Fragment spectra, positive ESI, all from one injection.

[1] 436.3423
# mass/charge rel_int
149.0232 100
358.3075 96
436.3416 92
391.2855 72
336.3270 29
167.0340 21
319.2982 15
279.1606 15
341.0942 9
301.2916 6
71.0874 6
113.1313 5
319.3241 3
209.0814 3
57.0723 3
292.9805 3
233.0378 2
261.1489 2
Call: Ion formula C26H46NO4+; adduct and structure open. Confidence 1.00. Retention time: 3.8 min.
Annotated peaks: 149.0232 C8H5O3+; 167.0340 C8H7O4+; 279.1606 C16H23O4+; 301.2916 C22H37+; 319.2982 C22H39O+; 336.3270 C22H42NO+; 391.2855 C24H39O4+ (loss of C2H7N); 436.3416 precursor

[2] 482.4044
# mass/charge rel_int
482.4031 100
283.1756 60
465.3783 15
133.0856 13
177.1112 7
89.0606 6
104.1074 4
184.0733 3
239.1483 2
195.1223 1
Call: C25H56NO7+; most likely C25H52O7 as [M+NH4]+. No structure assigned. Likely class: Organooxygen compounds. Confidence 0.94. Retention time: 2.0 min.
Annotated peaks: 283.1756 C12H27O7+; 465.3783 C25H53O7+ (loss of NH3); 482.4031 precursor
Candidates for C25H52O7 [M+NH4]+, with the chance of each: CCCCCCCCCCCCCOCCOCCOCCOCCOCCOCCO: 0.22; CCCCCCCCCCCC(C)OCCOCCOCCOCCOCCOCCO (in silico): 0.10; none of these: 0.68

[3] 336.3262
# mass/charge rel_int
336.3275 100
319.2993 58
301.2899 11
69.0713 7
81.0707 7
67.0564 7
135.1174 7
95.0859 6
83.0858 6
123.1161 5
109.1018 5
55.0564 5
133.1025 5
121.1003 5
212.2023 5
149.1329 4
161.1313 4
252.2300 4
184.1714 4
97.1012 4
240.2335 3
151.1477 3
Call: Ion formula C22H42NO+; adduct and structure open. Confidence 1.00. Retention time: 3.8 min.
Annotated peaks: 81.0707 C6H9+; 83.0858 C6H11+; 95.0859 C7H11+; 97.1012 C7H13+; 109.1018 C8H13+; 121.1003 C9H13+; 123.1161 C9H15+; 133.1025 C10H13+; 135.1174 C10H15+; 149.1329 C11H17+; 151.1477 C11H19+; 212.2023 C13H26NO+; 240.2335 C15H30NO+ (loss of C7H12); 301.2899 C22H37+ (loss of H2O + NH3); 319.2993 C22H39O+ (loss of NH3); 336.3275 precursor

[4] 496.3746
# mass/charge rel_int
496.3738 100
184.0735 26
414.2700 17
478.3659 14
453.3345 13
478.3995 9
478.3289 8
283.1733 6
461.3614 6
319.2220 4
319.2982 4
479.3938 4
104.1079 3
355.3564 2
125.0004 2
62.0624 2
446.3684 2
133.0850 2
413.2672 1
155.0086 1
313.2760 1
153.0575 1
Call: Ion formula C25H55NO6P+; adduct and structure open. Confidence 0.92. Retention time: 3.9 min.
Annotated peaks: 104.1079 C5H14NO+; 125.0004 C2H6O4P+; 184.0735 C5H15NO4P+; 313.2760 C19H37O3+; 319.2982 C22H39O+; 355.3564 C23H47O2+; 453.3345 C23H50O6P+ (loss of C2H5N); 478.3659 C25H53NO5P+ (loss of H2O); 496.3738 precursor

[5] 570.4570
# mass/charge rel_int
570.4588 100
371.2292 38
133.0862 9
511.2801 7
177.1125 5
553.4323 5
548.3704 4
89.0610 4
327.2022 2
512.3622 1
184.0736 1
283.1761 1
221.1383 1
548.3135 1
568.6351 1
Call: C29H64NO9+; most likely C29H60O9 as [M+NH4]+. No structure assigned. Confidence 0.95. Retention time: 2.0 min.
Annotated peaks: 89.0610 C4H9O2+; 133.0862 C6H13O3+; 177.1125 C8H17O4+; 327.2022 C14H31O8+; 371.2292 C16H35O9+; 553.4323 C29H61O9+ (loss of NH3); 570.4588 precursor
Candidates for C29H60O9 [M+NH4]+, with the chance of each: CCCCCCCCCCCC(C)OCCOCCOCCOCCOCCOCCOCCOCCO: 0.23; CCCCCCCCCCCCCOCCOCCOCCOCCOCCOCCOCCOCCO: 0.06; CCCCCCC(CCCCCC)OCCOCCOCCOCCOCCOCCOCCOCCO (in silico): 0.03; none of these: 0.68

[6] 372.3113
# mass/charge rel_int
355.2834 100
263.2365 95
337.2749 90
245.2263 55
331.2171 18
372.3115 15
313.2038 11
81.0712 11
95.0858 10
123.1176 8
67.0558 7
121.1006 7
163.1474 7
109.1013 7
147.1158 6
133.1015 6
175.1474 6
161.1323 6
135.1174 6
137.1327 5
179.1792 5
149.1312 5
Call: Ion formula C21H42NO4+; adduct and structure open. Confidence 1.00. Retention time: 2.2 min.
Annotated peaks: 81.0712 C6H9+; 95.0858 C7H11+; 109.1013 C8H13+; 121.1006 C9H13+; 123.1176 C9H15+; 133.1015 C10H13+; 135.1174 C10H15+; 137.1327 C10H17+; 147.1158 C11H15+; 161.1323 C12H17+; 163.1474 C12H19+; 175.1474 C13H19+; 179.1792 C13H23+; 245.2263 C18H29+; 263.2365 C18H31O+; 337.2749 C21H37O3+ (loss of H2O + NH3); 355.2834 C21H39O4+ (loss of NH3); 372.3115 precursor

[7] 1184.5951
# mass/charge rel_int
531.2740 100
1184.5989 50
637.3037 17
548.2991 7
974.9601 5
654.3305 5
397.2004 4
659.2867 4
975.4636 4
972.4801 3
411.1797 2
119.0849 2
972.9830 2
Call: Unknown. Retention time: 2.7 min.

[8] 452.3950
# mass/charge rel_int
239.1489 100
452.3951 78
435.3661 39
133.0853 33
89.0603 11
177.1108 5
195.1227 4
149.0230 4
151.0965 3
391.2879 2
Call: C24H54NO6+; most likely C24H50O6 as [M+NH4]+. No structure assigned. Confidence 0.98. Retention time: 2.6 min.
Annotated peaks: 195.1227 C8H19O5+; 239.1489 C10H23O6+; 435.3661 C24H51O6+ (loss of NH3); 452.3951 precursor
Candidates for C24H50O6 [M+NH4]+, with the chance of each: CCCCCCCCCCCCCCOCCOCCOCCOCCOCCO: 0.43; CCCCCCCCCCCCC(C)OCCOCCOCCOCCOCCO (in silico): 0.05; none of these: 0.52

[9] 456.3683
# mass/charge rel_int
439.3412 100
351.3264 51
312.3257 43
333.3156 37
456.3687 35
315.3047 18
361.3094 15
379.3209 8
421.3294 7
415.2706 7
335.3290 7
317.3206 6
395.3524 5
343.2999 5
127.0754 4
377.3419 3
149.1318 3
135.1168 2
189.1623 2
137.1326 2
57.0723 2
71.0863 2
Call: Ion formula C26H50NO5+; adduct and structure open. Confidence 0.99. Retention time: 4.0 min.
Annotated peaks: 127.0754 C7H11O2+; 312.3257 C20H42NO+; 315.3047 C23H39+; 317.3206 C23H41+; 333.3156 C23H41O+; 335.3290 C23H43O+; 343.2999 C24H39O+; 351.3264 C23H43O2+; 361.3094 C24H41O2+ (loss of C2H9NO3); 379.3209 C24H43O3+ (loss of C2H7NO2); 395.3524 C25H47O3+ (loss of CH3NO2); 421.3294 C26H45O4+ (loss of H2O + NH3); 439.3412 C26H47O5+ (loss of NH3); 456.3687 precursor

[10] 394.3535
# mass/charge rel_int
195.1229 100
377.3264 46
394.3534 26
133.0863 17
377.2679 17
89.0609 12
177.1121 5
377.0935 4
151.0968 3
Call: C21H48NO5+; most likely C21H44O5 as [M+NH4]+. No structure assigned. Confidence 0.94. Retention time: 2.2 min.
Annotated peaks: 195.1229 C8H19O5+; 377.3264 C21H45O5+ (loss of NH3); 394.3534 precursor
Candidates for C21H44O5 [M+NH4]+, with the chance of each: 2-[2-[2-(2-tridecoxyethoxy)ethoxy]ethoxy]ethanol, CCCCCCCCCCCCCOCCOCCOCCOCCO: 0.26; 2-[2-[2-[2-(11-methyldodecoxy)ethoxy]ethoxy]ethoxy]ethanol, CC(C)CCCCCCCCCCOCCOCCOCCOCCO: 0.03; none of these: 0.71

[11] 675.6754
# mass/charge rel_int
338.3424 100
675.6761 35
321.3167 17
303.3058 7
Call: Ion formula C44H87N2O2+; adduct and structure open. Confidence 0.98. Retention time: 4.5 min.
Annotated peaks: 303.3058 C22H39+; 321.3167 C22H41O+; 338.3424 C22H44NO+; 675.6761 precursor

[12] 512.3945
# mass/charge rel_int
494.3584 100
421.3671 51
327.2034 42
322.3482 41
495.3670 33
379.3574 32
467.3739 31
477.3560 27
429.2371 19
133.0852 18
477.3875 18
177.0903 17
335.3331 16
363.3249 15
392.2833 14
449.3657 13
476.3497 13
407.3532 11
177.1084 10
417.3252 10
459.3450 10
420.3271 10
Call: Best ion formula, uncertain: C29H54NO6+. Confidence 0.81. Retention time: 3.9 min.
Annotated peaks: 177.0903 C11H13O2+; 322.3482 C22H44N+; 327.2034 C17H29NO5+•; 335.3331 C23H43O+; 363.3249 C24H43O2+; 379.3574 C25H47O2+; 407.3532 C26H47O3+; 417.3252 C26H43NO3+•; 421.3671 C27H49O3+ (loss of C2H5NO3); 449.3657 C28H49O4+ (loss of CH5NO2); 459.3450 C29H47O4+ (loss of 2 H2O + NH3); 467.3739 C28H51O5+ (loss of CH3NO); 476.3497 C29H48O5+•; 477.3560 C29H49O5+ (loss of H2O + NH3); 494.3584 C29H50O6+•; 495.3670 C29H51O6+ (loss of NH3)

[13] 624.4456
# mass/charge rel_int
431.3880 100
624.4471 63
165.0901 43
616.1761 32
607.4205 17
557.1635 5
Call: C35H62NO8+; most likely C35H58O8 as [M+NH4]+. No structure assigned. Likely class: Prenol lipids. Confidence 0.98. Retention time: 3.1 min.
Annotated peaks: 165.0901 C10H13O2+; 431.3880 C29H51O2+; 607.4205 C35H59O8+ (loss of NH3); 624.4471 precursor
Candidates for C35H58O8 [M+NH4]+, with the chance of each: Cc1c(C)c2c(c(C)c1OC1OC(C(=O)O)C(O)C(O)C1O)CCC(C)(CCCC(C)CCCC(C)CCCC(C)C)O2 (in silico): 0.23; none of these: 0.77

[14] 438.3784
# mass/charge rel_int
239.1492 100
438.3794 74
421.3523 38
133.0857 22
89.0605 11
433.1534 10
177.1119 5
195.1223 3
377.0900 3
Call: C23H52NO6+; most likely C23H48O6 as [M+NH4]+. No structure assigned. Confidence 0.98. Retention time: 2.1 min.
Annotated peaks: 239.1492 C10H23O6+; 421.3523 C23H49O6+ (loss of NH3); 438.3794 precursor
Candidates for C23H48O6 [M+NH4]+, with the chance of each: 2-[2-[2-[2-(2-tridecoxyethoxy)ethoxy]ethoxy]ethoxy]ethanol, CCCCCCCCCCCCCOCCOCCOCCOCCOCCO: 0.16; CCCCCCCCCCCC(C)OCCOCCOCCOCCOCCO (in silico): 0.06; none of these: 0.78

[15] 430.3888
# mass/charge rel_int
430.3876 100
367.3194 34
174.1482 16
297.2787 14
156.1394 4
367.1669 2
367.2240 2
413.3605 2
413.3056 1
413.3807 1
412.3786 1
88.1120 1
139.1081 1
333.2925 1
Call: Best ion formula, uncertain: C25H52NO4+. Confidence 0.54. Retention time: 4.4 min.
Annotated peaks: 156.1394 C9H18NO+; 174.1482 C9H20NO2+; 297.2787 C19H37O2+; 367.3194 C23H43O3+ (loss of C2H9NO); 413.3605 C25H49O4+ (loss of NH3); 430.3876 precursor

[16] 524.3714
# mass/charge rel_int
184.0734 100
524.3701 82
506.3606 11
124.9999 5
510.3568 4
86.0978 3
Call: Ion formula C26H55NO7P+; adduct and structure open. Confidence 1.00. Retention time: 2.2 min.
Annotated peaks: 124.9999 C2H6O4P+; 184.0734 C5H15NO4P+; 506.3606 C26H53NO6P+ (loss of H2O); 524.3701 precursor

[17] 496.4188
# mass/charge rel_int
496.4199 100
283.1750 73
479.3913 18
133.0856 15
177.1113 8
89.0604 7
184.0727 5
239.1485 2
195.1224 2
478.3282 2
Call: C26H58NO7+; most likely C26H54O7 as [M+NH4]+. No structure assigned. Confidence 0.99. Retention time: 2.5 min.
Annotated peaks: 283.1750 C12H27O7+; 479.3913 C26H55O7+ (loss of NH3); 496.4199 precursor
Candidates for C26H54O7 [M+NH4]+, with the chance of each: 3,6,9,12,15,18-Hexaoxadotriacontan-1-ol, CCCCCCCCCCCCCCOCCOCCOCCOCCOCCOCCO: 0.30; CCCCCCCCCCCCC(C)OCCOCCOCCOCCOCCOCCO (in silico): 0.07; none of these: 0.63

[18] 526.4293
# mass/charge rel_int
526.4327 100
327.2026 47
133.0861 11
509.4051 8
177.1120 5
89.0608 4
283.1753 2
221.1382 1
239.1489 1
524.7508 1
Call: C27H60NO8+; most likely C27H56O8 as [M+NH4]+. No structure assigned. Likely class: Organooxygen compounds. Confidence 0.92. Retention time: 2.0 min.
Annotated peaks: 327.2026 C14H31O8+; 509.4051 C27H57O8+ (loss of NH3); 526.4327 precursor

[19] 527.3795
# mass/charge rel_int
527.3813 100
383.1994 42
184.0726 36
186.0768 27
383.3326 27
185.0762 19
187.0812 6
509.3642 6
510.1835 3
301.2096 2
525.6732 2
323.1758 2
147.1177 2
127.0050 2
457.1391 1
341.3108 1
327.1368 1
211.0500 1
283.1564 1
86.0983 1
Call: Not annotated. Retention time: 2.3 min.

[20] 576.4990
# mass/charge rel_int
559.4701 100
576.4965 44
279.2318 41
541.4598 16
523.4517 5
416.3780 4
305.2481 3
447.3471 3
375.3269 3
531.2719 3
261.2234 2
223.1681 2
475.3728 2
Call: C36H66NO4+; most likely C36H62O4 as [M+NH4]+. No structure assigned. Confidence 0.97. Retention time: 4.3 min.
Annotated peaks: 279.2318 C18H31O2+; 523.4517 C36H59O2+ (loss of 2 H2O + NH3); 541.4598 C36H61O3+ (loss of H2O + NH3); 559.4701 C36H63O4+ (loss of NH3); 576.4965 precursor

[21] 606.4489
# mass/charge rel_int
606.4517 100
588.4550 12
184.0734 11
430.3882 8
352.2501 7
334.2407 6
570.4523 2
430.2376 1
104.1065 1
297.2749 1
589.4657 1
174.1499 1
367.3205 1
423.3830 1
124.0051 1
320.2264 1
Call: Lipid: LPC 24:1 (C32H64NO7P, [M+H]+). Retention time: 4.4 min.
Annotated peaks: 104.1065 C5H14NO+; 174.1499 C9H20NO2+; 184.0734 C5H15NO4P+; 367.3205 C23H43O3+; 423.3830 C27H51O3+; 430.3882 C25H52NO4+; 606.4517 precursor

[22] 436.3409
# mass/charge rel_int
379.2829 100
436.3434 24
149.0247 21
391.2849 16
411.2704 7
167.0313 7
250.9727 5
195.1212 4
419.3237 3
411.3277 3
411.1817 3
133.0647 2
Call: Ion formula C26H46NO4+; adduct and structure open. Confidence 0.98. Retention time: 3.0 min.
Annotated peaks: 149.0247 C8H5O3+; 379.2829 C23H39O4+ (loss of C3H7N); 391.2849 C24H39O4+ (loss of C2H7N); 436.3434 precursor
Candidates for C26H42O4 [M+NH4]+, with the chance of each: Diisononyl phthalate, CC(C)CCCCCCOC(=O)c1ccccc1C(=O)OCCCCCCC(C)C: 0.10; Octyl decyl phthalate, CCCCCCCCCCOC(=O)c1ccccc1C(=O)OCCCCCCCC: 0.06; none of these: 0.84

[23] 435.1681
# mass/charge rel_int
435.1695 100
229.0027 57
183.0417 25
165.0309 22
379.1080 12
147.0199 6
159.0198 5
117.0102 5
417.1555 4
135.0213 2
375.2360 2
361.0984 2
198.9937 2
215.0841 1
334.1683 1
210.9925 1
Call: C19H33O7P2+; most likely C19H32O7P2 as [M+H]+. No structure assigned. Confidence 0.94. Retention time: 2.0 min.
Annotated peaks: 147.0199 C5H8O3P+; 159.0198 C6H8O3P+; 165.0309 C5H10O4P+; 229.0027 C5H11O6P2+; 379.1080 C15H25O7P2+ (loss of C4H8); 435.1695 precursor
Candidates for C19H32O7P2 [M+H]+, with the chance of each: CC(C)(C)c1ccc(OP2OCC(CO)(COP(O)O)CO2)c(C(C)(C)C)c1 (in silico): 0.20; none of these: 0.80

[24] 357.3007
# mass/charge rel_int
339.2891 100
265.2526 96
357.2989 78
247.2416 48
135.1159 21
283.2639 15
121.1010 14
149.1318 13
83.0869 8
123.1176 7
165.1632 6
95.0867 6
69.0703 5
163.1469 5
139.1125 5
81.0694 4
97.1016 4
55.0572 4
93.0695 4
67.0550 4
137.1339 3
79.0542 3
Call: [M+H]+ of MG 18:1, C21H40O4; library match, given at the level the spectrum supports. Retention time: 2.8 min.
Annotated peaks: 79.0542 C6H7+; 81.0694 C6H9+; 93.0695 C7H9+; 95.0867 C7H11+; 97.1016 C7H13+; 121.1010 C9H13+; 123.1176 C9H15+; 135.1159 C10H15+; 139.1125 C9H15O+; 149.1318 C11H17+; 165.1632 C12H21+; 247.2416 C18H31+; 265.2526 C18H33O+ (loss of C3H8O3); 283.2639 C18H35O2+ (loss of C3H6O2); 339.2891 C21H39O3+ (loss of H2O); 357.2989 precursor

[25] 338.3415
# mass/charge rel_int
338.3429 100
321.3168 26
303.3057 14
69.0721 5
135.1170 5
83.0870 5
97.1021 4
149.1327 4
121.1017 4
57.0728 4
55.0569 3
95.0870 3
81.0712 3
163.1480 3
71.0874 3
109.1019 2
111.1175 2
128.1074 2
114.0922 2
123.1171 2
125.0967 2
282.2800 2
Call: Ion formula C22H44NO+; adduct and structure open. Confidence 1.00. Retention time: 4.5 min.
Annotated peaks: 97.1021 C7H13+; 109.1019 C8H13+; 111.1175 C8H15+; 114.0922 C6H12NO+; 121.1017 C9H13+; 123.1171 C9H15+; 125.0967 C8H13O+; 128.1074 C7H14NO+; 135.1170 C10H15+; 149.1327 C11H17+; 163.1480 C12H19+; 282.2800 C18H36NO+ (loss of C4H8); 303.3057 C22H39+ (loss of H2O + NH3); 321.3168 C22H41O+ (loss of NH3); 338.3429 precursor

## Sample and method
Organism: Mus musculus
Run details: treatment: maternal Western high-fat diet, no BPA; time: 10 months; material: plasma
Title: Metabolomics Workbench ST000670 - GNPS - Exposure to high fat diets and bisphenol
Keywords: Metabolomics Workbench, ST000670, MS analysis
